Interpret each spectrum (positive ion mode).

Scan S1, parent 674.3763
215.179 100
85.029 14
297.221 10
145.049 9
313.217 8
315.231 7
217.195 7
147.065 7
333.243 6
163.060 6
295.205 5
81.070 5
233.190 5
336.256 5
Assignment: Ion C33H56NO13+, likely [M+NH4]+ of C33H52O13; structure open. Class: Steroids and steroid derivatives. Eluted at 305 s.
Peak assignments: 81.070 = C6H9+ | 85.029 = C4H5O2+ | 145.049 = C6H9O4+ | 147.065 = C6H11O4+ | 163.060 = C6H11O5+ | 215.179 = C16H23+ | 217.195 = C16H25+ | 233.190 = C16H25O+ | 295.205 = C21H27O+ | 297.221 = C21H29O+ | 313.217 = C21H29O2+ | 315.231 = C21H31O2+ | 333.243 = C21H33O3+

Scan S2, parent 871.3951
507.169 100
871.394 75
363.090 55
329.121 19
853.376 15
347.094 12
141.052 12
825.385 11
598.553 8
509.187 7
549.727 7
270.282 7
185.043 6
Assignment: No confident match or formula. Eluted at 310 s.

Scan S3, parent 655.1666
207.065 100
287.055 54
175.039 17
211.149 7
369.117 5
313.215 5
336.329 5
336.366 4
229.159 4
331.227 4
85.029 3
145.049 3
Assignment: Ion C32H31O15+, likely [M+H]+ of C32H30O15; structure open. Class: Flavonoids. Eluted at 313 s.
Ranked candidates for C32H30O15 [M+H]+: 14% COc1cc(C=CC(=O)OCC2OC(Oc3cc(O)c4c(=O)cc(-c5ccc(O)c(O)c5)oc4c3)C(O)C(O)C2O)cc(OC)c1O (in silico) | 5% COc1cc(C=CC(=O)OC2C(CO)OC(Oc3cc4c(O)cc(=O)cc-4oc3-c3ccc(O)c(O)c3)C(O)C2O)cc(OC)c1O | 5% COc1cc(C=CC(=O)OCC2OC(Oc3cc4c(=O)cc(O)cc-4oc3-c3ccc(O)c(O)c3)C(O)C(O)C2O)cc(OC)c1O (in silico) | 3% COc1cc(C=CC(=O)OCC2OC(Oc3cc4oc(-c5ccc(O)cc5)cc(=O)c4c(O)c3O)C(O)C(O)C2O)cc(OC)c1O (in silico) | 73% other
Peak assignments: 175.039 = C10H7O3+ | 207.065 = C11H11O4+ | 211.149 = C16H19+ | 287.055 = C15H11O6+ | 369.117 = C17H21O9+

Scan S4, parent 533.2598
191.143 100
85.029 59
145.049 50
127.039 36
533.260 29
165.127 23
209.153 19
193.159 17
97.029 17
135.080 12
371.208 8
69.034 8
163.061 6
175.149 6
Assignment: The ion is C25H41O12+. Eluted at 321 s.
Peak assignments: 69.034 = C4H5O+ | 85.029 = C4H5O2+ | 97.029 = C5H5O2+ | 127.039 = C6H7O3+ | 135.080 = C9H11O+ | 145.049 = C6H9O4+ | 163.061 = C6H11O5+ | 165.127 = C11H17O+ | 175.149 = C13H19+ | 191.143 = C13H19O+ | 193.159 = C13H21O+ | 209.153 = C13H21O2+ | 371.208 = C19H31O7+ (loss of C6H10O5) | 533.260 = precursor

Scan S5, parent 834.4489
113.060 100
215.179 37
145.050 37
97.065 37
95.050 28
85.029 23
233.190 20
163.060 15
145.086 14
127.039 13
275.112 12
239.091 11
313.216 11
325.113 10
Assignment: Ion C40H68NO17+, likely [M+NH4]+ of C40H64O17; structure open. Class: Steroids and steroid derivatives. Eluted at 322 s.
Ranked candidates for C40H64O17 [M+NH4]+: 9% COC1CC(OC2CCC3(C)C(=CCC4C3CCC3(C)C(C(=O)CO)CCC43O)C2)OC(C)C1OC1OC(COC2OC(CO)C(O)C(O)C2O)C(O)C(O)C1O (in silico) | 3% COC1CC(OC2CCC3(C)C(=CCC4C3CCC3(C)C(O)(C(C)=O)CCC43O)C2)OC(C)C1OC1OC(COC2OC(CO)C(O)C(O)C2O)C(O)C(O)C1O (in silico) | 88% other
Peak assignments: 85.029 = C4H5O2+ | 95.050 = C6H7O+ | 97.065 = C6H9O+ | 113.060 = C6H9O2+ | 127.039 = C6H7O3+ | 145.050 = C6H9O4+ | 145.086 = C7H13O3+ | 163.060 = C6H11O5+ | 215.179 = C16H23+ | 233.190 = C16H25O+ | 239.091 = C12H15O5+ | 275.112 = C12H19O7+ | 313.216 = C21H29O2+ | 325.113 = C12H21O10+

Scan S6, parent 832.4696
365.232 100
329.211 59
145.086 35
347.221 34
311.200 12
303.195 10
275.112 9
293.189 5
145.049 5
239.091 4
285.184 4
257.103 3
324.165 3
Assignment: Ion C41H70NO16+, likely [M+NH4]+ of C41H66O16; structure open. Eluted at 323 s.
Peak assignments: 145.049 = C6H9O4+ | 145.086 = C7H13O3+ | 239.091 = C12H15O5+ | 275.112 = C12H19O7+ | 293.189 = C21H25O+ | 303.195 = C19H27O3+ | 311.200 = C21H27O2+ | 329.211 = C21H29O3+ | 347.221 = C21H31O4+ | 365.232 = C21H33O5+

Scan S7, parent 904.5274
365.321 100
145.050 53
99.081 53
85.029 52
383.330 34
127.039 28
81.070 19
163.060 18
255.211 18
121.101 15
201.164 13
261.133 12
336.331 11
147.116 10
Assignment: Ion C45H78NO17+, likely [M+NH4]+ of C45H74O17; structure open. Class: Steroids and steroid derivatives. Eluted at 325 s.
Peak assignments: 81.070 = C6H9+ | 85.029 = C4H5O2+ | 99.081 = C6H11O+ | 121.101 = C9H13+ | 127.039 = C6H7O3+ | 145.050 = C6H9O4+ | 147.116 = C11H15+ | 163.060 = C6H11O5+ | 201.164 = C15H21+ | 255.211 = C19H27+ | 261.133 = C12H21O6+ | 365.321 = C27H41+ | 383.330 = C27H43O+

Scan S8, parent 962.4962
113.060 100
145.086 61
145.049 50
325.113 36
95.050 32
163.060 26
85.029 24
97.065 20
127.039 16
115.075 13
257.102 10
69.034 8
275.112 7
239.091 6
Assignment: Ion C46H76NO20+, likely [M+NH4]+ of C46H72O20; structure open. Class: Organooxygen compounds. Eluted at 328 s.
Peak assignments: 69.034 = C4H5O+ | 85.029 = C4H5O2+ | 95.050 = C6H7O+ | 97.065 = C6H9O+ | 113.060 = C6H9O2+ | 115.075 = C6H11O2+ | 127.039 = C6H7O3+ | 145.049 = C6H9O4+ | 145.086 = C7H13O3+ | 163.060 = C6H11O5+ | 239.091 = C12H15O5+ | 257.102 = C12H17O6+ | 275.112 = C12H19O7+ | 325.113 = C12H21O10+

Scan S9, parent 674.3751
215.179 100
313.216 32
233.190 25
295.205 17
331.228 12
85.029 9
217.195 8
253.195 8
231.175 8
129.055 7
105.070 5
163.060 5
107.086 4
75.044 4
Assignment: Ion C33H56NO13+, likely [M+NH4]+ of C33H52O13; structure open. Class: Steroids and steroid derivatives. Eluted at 328 s.
Peak assignments: 75.044 = C3H7O2+ | 85.029 = C4H5O2+ | 105.070 = C8H9+ | 107.086 = C8H11+ | 129.055 = C6H9O3+ | 163.060 = C6H11O5+ | 215.179 = C16H23+ | 217.195 = C16H25+ | 231.175 = C16H23O+ | 233.190 = C16H25O+ | 253.195 = C19H25+ | 295.205 = C21H27O+ | 313.216 = C21H29O2+ | 331.228 = C21H31O3+

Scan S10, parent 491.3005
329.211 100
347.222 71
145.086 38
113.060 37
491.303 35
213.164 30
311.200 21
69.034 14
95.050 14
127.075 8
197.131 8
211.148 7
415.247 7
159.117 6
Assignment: The ion is C28H43O7+. Possibly formed in the source. Eluted at 329 s.
Peak assignments: 69.034 = C4H5O+ | 95.050 = C6H7O+ | 113.060 = C6H9O2+ | 127.075 = C7H11O2+ | 145.086 = C7H13O3+ | 159.117 = C12H15+ | 211.148 = C16H19+ | 213.164 = C16H21+ | 311.200 = C21H27O2+ (loss of C7H16O5) | 329.211 = C21H29O3+ (loss of C7H14O4) | 347.222 = C21H31O4+ (loss of C7H12O3) | 415.247 = C25H35O5+ (loss of C3H8O2) | 491.303 = precursor

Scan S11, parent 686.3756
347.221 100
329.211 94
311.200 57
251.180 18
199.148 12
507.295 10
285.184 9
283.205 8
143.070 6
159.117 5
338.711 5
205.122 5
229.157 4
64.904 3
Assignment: Ion C34H56NO13+, likely [M+NH4]+ of C34H52O13; structure open. Class: Steroids and steroid derivatives. Eluted at 334 s.
Peak assignments: 143.070 = C7H11O3+ | 159.117 = C12H15+ | 199.148 = C15H19+ | 205.122 = C13H17O2+ | 251.180 = C19H23+ | 283.205 = C20H27O+ | 285.184 = C19H25O2+ | 311.200 = C21H27O2+ | 329.211 = C21H29O3+ | 347.221 = C21H31O4+ | 507.295 = C28H43O8+ (loss of C6H13NO5)

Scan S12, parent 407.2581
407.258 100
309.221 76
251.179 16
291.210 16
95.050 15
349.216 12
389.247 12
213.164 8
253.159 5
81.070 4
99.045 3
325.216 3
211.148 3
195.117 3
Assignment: The ion is C27H35O3+. Eluted at 340 s.
Peak assignments: 81.070 = C6H9+ | 95.050 = C6H7O+ | 99.045 = C5H7O2+ | 211.148 = C16H19+ (loss of C11H16O3) | 213.164 = C16H21+ (loss of C11H14O3) | 251.179 = C19H23+ (loss of C8H12O3) | 253.159 = C18H21O+ (loss of C9H14O2) | 291.210 = C22H27+ (loss of C5H8O3) | 309.221 = C22H29O+ (loss of C5H6O2) | 325.216 = C22H29O2+ (loss of C5H6O) | 349.216 = C24H29O2+ (loss of C3H6O) | 389.247 = C27H33O2+ (loss of H2O) | 407.258 = precursor

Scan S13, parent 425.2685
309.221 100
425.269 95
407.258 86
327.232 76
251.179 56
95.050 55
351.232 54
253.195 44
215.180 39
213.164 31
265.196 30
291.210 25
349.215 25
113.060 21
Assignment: The ion is C27H37O4+. Eluted at 341 s.
Peak assignments: 95.050 = C6H7O+ | 113.060 = C6H9O2+ | 213.164 = C16H21+ | 215.180 = C16H23+ | 251.179 = C19H23+ (loss of C8H14O4) | 253.195 = C19H25+ (loss of C8H12O4) | 265.196 = C20H25+ (loss of C7H12O4) | 291.210 = C22H27+ (loss of C5H10O4) | 309.221 = C22H29O+ (loss of C5H8O3) | 327.232 = C22H31O2+ (loss of C5H6O2) | 349.215 = C24H29O2+ (loss of C3H8O2) | 351.232 = C24H31O2+ (loss of C3H6O2) | 407.258 = C27H35O3+ (loss of H2O) | 425.269 = precursor

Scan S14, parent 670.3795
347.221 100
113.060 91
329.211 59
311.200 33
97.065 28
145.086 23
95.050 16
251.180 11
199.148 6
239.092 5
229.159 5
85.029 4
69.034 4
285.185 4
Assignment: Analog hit: Boivinide c | COC1CC(OC2CCC3(C=O)C(CCC4C3CCC3(C)C(C5=CC(=O)OC5)CCC43O)C2)OC(C)C1OC1OC(CO)C(O)C(O)C1O | [M+NH4]+ | delta -42.0106 | -C2H2O. Ion C34H56NO12+, neutral C34H52O12. The link is tentative. Eluted at 342 s.
Peak assignments: 69.034 = C4H5O+ | 95.050 = C6H7O+ | 97.065 = C6H9O+ | 113.060 = C6H9O2+ | 145.086 = C7H13O3+ | 311.200 = C21H27O2+ | 329.211 = C21H29O3+ | 347.221 = C21H31O4+

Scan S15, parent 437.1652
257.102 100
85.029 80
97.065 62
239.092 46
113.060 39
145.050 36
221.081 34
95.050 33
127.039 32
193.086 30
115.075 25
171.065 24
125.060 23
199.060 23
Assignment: The ion is C18H29O12+. Eluted at 342 s.
Peak assignments: 85.029 = C4H5O2+ | 95.050 = C6H7O+ | 97.065 = C6H9O+ | 113.060 = C6H9O2+ | 115.075 = C6H11O2+ | 125.060 = C7H9O2+ | 127.039 = C6H7O3+ | 145.050 = C6H9O4+ | 171.065 = C8H11O4+ | 193.086 = C11H13O3+ | 199.060 = C9H11O5+ | 221.081 = C12H13O4+ | 239.092 = C12H15O5+ (loss of C6H14O7) | 257.102 = C12H17O6+ (loss of C6H12O6)

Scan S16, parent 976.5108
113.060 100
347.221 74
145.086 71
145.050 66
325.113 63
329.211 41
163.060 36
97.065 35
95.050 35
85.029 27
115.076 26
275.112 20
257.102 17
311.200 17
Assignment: Ion C47H78NO20+, likely [M+NH4]+ of C47H74O20; structure open. Eluted at 344 s.
Peak assignments: 85.029 = C4H5O2+ | 95.050 = C6H7O+ | 97.065 = C6H9O+ | 113.060 = C6H9O2+ | 115.076 = C6H11O2+ | 145.050 = C6H9O4+ | 145.086 = C7H13O3+ | 163.060 = C6H11O5+ | 257.102 = C12H17O6+ | 275.112 = C12H19O7+ | 311.200 = C21H27O2+ | 325.113 = C12H21O10+ | 329.211 = C21H29O3+ | 347.221 = C21H31O4+

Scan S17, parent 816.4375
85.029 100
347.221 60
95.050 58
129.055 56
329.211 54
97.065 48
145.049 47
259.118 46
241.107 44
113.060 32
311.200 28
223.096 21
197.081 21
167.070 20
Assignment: Ion C40H66NO16+, likely [M+NH4]+ of C40H62O16; structure open. Eluted at 345 s.
Peak assignments: 85.029 = C4H5O2+ | 95.050 = C6H7O+ | 97.065 = C6H9O+ | 113.060 = C6H9O2+ | 129.055 = C6H9O3+ | 145.049 = C6H9O4+ | 167.070 = C9H11O3+ | 197.081 = C10H13O4+ | 223.096 = C12H15O4+ | 241.107 = C12H17O5+ | 259.118 = C12H19O6+ | 311.200 = C21H27O2+ | 329.211 = C21H29O3+ | 347.221 = C21H31O4+

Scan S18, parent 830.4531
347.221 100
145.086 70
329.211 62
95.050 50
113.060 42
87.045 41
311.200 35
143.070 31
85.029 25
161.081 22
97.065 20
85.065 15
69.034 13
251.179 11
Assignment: Ion C41H68NO16+, likely [M+NH4]+ of C41H64O16; structure open. Eluted at 347 s.
Peak assignments: 69.034 = C4H5O+ | 85.029 = C4H5O2+ | 85.065 = C5H9O+ | 87.045 = C4H7O2+ | 95.050 = C6H7O+ | 97.065 = C6H9O+ | 113.060 = C6H9O2+ | 143.070 = C7H11O3+ | 145.086 = C7H13O3+ | 161.081 = C7H13O4+ | 251.179 = C19H23+ | 311.200 = C21H27O2+ | 329.211 = C21H29O3+ | 347.221 = C21H31O4+

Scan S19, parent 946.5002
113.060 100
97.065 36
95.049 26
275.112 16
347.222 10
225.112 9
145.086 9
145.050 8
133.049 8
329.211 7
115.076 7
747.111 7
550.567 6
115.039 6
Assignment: Ion C46H76NO19+, likely [M+NH4]+ of C46H72O19; structure open. Eluted at 348 s.
Peak assignments: 95.049 = C6H7O+ | 97.065 = C6H9O+ | 113.060 = C6H9O2+ | 115.039 = C5H7O3+ | 115.076 = C6H11O2+ | 133.049 = C5H9O4+ | 145.050 = C6H9O4+ | 145.086 = C7H13O3+ | 225.112 = C12H17O4+ | 275.112 = C12H19O7+ | 329.211 = C21H29O3+ | 347.222 = C21H31O4+

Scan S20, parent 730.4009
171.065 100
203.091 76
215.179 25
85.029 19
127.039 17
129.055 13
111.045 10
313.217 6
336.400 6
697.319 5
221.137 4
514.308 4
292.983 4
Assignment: Ion C36H60NO14+, likely [M+NH4]+ of C36H56O14; structure open. Eluted at 350 s.
Peak assignments: 85.029 = C4H5O2+ | 111.045 = C6H7O2+ | 127.039 = C6H7O3+ | 129.055 = C6H9O3+ | 171.065 = C8H11O4+ | 203.091 = C9H15O5+ | 215.179 = C16H23+ | 313.217 = C21H29O2+

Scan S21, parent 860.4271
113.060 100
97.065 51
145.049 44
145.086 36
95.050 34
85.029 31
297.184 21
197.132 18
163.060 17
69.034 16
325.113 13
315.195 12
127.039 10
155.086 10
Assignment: Ion C41H66NO18+, likely [M+NH4]+ of C41H62O18; structure open. Eluted at 351 s.
Peak assignments: 69.034 = C4H5O+ | 85.029 = C4H5O2+ | 95.050 = C6H7O+ | 97.065 = C6H9O+ | 113.060 = C6H9O2+ | 127.039 = C6H7O3+ | 145.049 = C6H9O4+ | 145.086 = C7H13O3+ | 155.086 = C12H11+ | 163.060 = C6H11O5+ | 197.132 = C15H17+ | 297.184 = C20H25O2+ | 315.195 = C20H27O3+ | 325.113 = C12H21O10+

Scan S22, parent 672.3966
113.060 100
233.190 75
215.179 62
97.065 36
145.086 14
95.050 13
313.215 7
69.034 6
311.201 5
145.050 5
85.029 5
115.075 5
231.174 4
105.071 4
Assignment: Ion C34H58NO12+, likely [M+NH4]+ of C34H54O12; structure open. Class: Steroids and steroid derivatives. Eluted at 353 s.
Peak assignments: 69.034 = C4H5O+ | 85.029 = C4H5O2+ | 95.050 = C6H7O+ | 97.065 = C6H9O+ | 113.060 = C6H9O2+ | 115.075 = C6H11O2+ | 145.050 = C6H9O4+ | 145.086 = C7H13O3+ | 215.179 = C16H23+ | 231.174 = C16H23O+ | 233.190 = C16H25O+ | 311.201 = C21H27O2+ | 313.215 = C21H29O2+

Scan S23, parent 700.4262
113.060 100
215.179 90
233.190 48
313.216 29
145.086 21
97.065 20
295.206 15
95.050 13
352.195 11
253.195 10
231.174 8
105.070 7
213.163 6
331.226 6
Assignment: Ion C36H62NO12+, likely [M+NH4]+ of C36H58O12; structure open. Class: Steroids and steroid derivatives. Eluted at 354 s.
Peak assignments: 95.050 = C6H7O+ | 97.065 = C6H9O+ | 105.070 = C8H9+ | 113.060 = C6H9O2+ | 145.086 = C7H13O3+ | 213.163 = C16H21+ | 215.179 = C16H23+ | 231.174 = C16H23O+ | 233.190 = C16H25O+ | 253.195 = C19H25+ | 295.206 = C21H27O+ | 313.216 = C21H29O2+ | 331.226 = C21H31O3+ | 352.195 = C15H30NO8+

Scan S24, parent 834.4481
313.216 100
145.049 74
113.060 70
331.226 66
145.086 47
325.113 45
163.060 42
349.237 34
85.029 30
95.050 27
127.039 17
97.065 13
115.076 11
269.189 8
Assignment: Ion C40H68NO17+, likely [M+NH4]+ of C40H64O17; structure open. Class: Steroids and steroid derivatives. Eluted at 356 s.
Ranked candidates for C40H64O17 [M+NH4]+: 9% COC1CC(OC2CCC3(C)C(=CCC4C3CCC3(C)C(C(=O)CO)CCC43O)C2)OC(C)C1OC1OC(COC2OC(CO)C(O)C(O)C2O)C(O)C(O)C1O (in silico) | 3% COC1CC(OC2CCC3(C)C(=CCC4C3CCC3(C)C(O)(C(C)=O)CCC43O)C2)OC(C)C1OC1OC(COC2OC(CO)C(O)C(O)C2O)C(O)C(O)C1O (in silico) | 88% other
Peak assignments: 85.029 = C4H5O2+ | 95.050 = C6H7O+ | 97.065 = C6H9O+ | 113.060 = C6H9O2+ | 115.076 = C6H11O2+ | 127.039 = C6H7O3+ | 145.049 = C6H9O4+ | 145.086 = C7H13O3+ | 163.060 = C6H11O5+ | 269.189 = C19H25O+ | 313.216 = C21H29O2+ | 325.113 = C12H21O10+ | 331.226 = C21H31O3+ | 349.237 = C21H33O4+

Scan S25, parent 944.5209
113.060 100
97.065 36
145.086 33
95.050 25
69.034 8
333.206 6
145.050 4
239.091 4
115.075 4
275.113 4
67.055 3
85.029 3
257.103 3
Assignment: Ion C47H78NO18+, likely [M+NH4]+ of C47H74O18; structure open. Class: Organooxygen compounds. Eluted at 356 s.
Ranked candidates for C47H74O18 [M+NH4]+: 6% COC1CC(OC2C(O)CC(OC3CCC4(C)C(=CCC5C4CCC4(C)C6C7COC6(C)OC54O7)C3)OC2C)OC(C)C1OC1CC(OC)C(OC2OC(CO)C(O)C(O)C2O)C(C)O1 (in silico) | 4% COC1CC(OC2CCC3(C)C(=CCC4C3CCC3(C)C5C6COC5(C)OC43O6)C2)OC(C)C1OC1CC(O)C(OC2CC(OC)C(OC3OC(CO)C(O)C(O)C3O)C(C)O2)C(C)O1 (in silico) | 90% other
Peak assignments: 69.034 = C4H5O+ | 95.050 = C6H7O+ | 97.065 = C6H9O+ | 113.060 = C6H9O2+ | 145.050 = C6H9O4+ | 145.086 = C7H13O3+ | 239.091 = C12H15O5+ | 333.206 = C20H29O4+

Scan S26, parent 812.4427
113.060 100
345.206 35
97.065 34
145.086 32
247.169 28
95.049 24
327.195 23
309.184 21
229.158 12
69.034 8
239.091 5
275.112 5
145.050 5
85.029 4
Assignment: Ion C41H66NO15+, likely [M+NH4]+ of C41H62O15; structure open. Eluted at 356 s.
Peak assignments: 69.034 = C4H5O+ | 85.029 = C4H5O2+ | 95.049 = C6H7O+ | 97.065 = C6H9O+ | 113.060 = C6H9O2+ | 145.050 = C6H9O4+ | 145.086 = C7H13O3+ | 229.158 = C16H21O+ | 239.091 = C12H15O5+ | 247.169 = C16H23O2+ | 275.112 = C12H19O7+ | 309.184 = C21H25O2+ | 327.195 = C21H27O3+ | 345.206 = C21H29O4+

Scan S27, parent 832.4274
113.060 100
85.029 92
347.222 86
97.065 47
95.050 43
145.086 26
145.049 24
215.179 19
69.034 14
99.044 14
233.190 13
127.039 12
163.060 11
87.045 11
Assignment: Ion C40H66NO17+, likely [M+NH4]+ of C40H62O17; structure open. Class: Steroids and steroid derivatives. Eluted at 359 s.
Peak assignments: 69.034 = C4H5O+ | 85.029 = C4H5O2+ | 87.045 = C4H7O2+ | 95.050 = C6H7O+ | 97.065 = C6H9O+ | 99.044 = C5H7O2+ | 113.060 = C6H9O2+ | 127.039 = C6H7O3+ | 145.049 = C6H9O4+ | 145.086 = C7H13O3+ | 163.060 = C6H11O5+ | 215.179 = C16H23+ | 233.190 = C16H25O+ | 347.222 = C21H31O4+

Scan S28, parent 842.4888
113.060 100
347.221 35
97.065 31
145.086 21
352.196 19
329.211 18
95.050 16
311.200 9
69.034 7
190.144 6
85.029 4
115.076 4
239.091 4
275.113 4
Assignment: Ion C43H72NO15+, likely [M+NH4]+ of C43H68O15; structure open. Eluted at 360 s.
Peak assignments: 69.034 = C4H5O+ | 85.029 = C4H5O2+ | 95.050 = C6H7O+ | 97.065 = C6H9O+ | 113.060 = C6H9O2+ | 115.076 = C6H11O2+ | 145.086 = C7H13O3+ | 190.144 = C9H20NO3+ | 311.200 = C21H27O2+ | 329.211 = C21H29O3+ | 347.221 = C21H31O4+ | 352.196 = C15H30NO8+

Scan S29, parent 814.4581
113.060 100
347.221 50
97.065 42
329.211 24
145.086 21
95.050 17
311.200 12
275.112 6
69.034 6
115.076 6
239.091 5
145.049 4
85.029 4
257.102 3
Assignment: Ion C41H68NO15+, likely [M+NH4]+ of C41H64O15; structure open. Class: Steroids and steroid derivatives. Eluted at 361 s.
Peak assignments: 69.034 = C4H5O+ | 85.029 = C4H5O2+ | 95.050 = C6H7O+ | 97.065 = C6H9O+ | 113.060 = C6H9O2+ | 115.076 = C6H11O2+ | 145.049 = C6H9O4+ | 145.086 = C7H13O3+ | 239.091 = C12H15O5+ | 275.112 = C12H19O7+ | 311.200 = C21H27O2+ | 329.211 = C21H29O3+ | 347.221 = C21H31O4+

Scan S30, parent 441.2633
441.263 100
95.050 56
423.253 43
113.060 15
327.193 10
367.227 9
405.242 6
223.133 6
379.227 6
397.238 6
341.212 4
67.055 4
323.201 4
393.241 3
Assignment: The ion is C27H37O5+. Eluted at 361 s.
Peak assignments: 67.055 = C5H7+ | 95.050 = C6H7O+ | 113.060 = C6H9O2+ | 223.133 = C13H19O3+ | 323.201 = C22H27O2+ (loss of C5H10O3) | 341.212 = C22H29O3+ (loss of C5H8O2) | 367.227 = C24H31O3+ (loss of C3H6O2) | 379.227 = C25H31O3+ (loss of C2H6O2) | 393.241 = C26H33O3+ (loss of CH4O2) | 397.238 = C25H33O4+ (loss of C2H4O) | 405.242 = C27H33O3+ (loss of 2 H2O) | 423.253 = C27H35O4+ (loss of H2O) | 441.263 = precursor

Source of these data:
Organism: Pachypodium horombense
Instrument: Orbitrap Fusion
Setting: botanical garden, adult live plants
Material: leaf
Title: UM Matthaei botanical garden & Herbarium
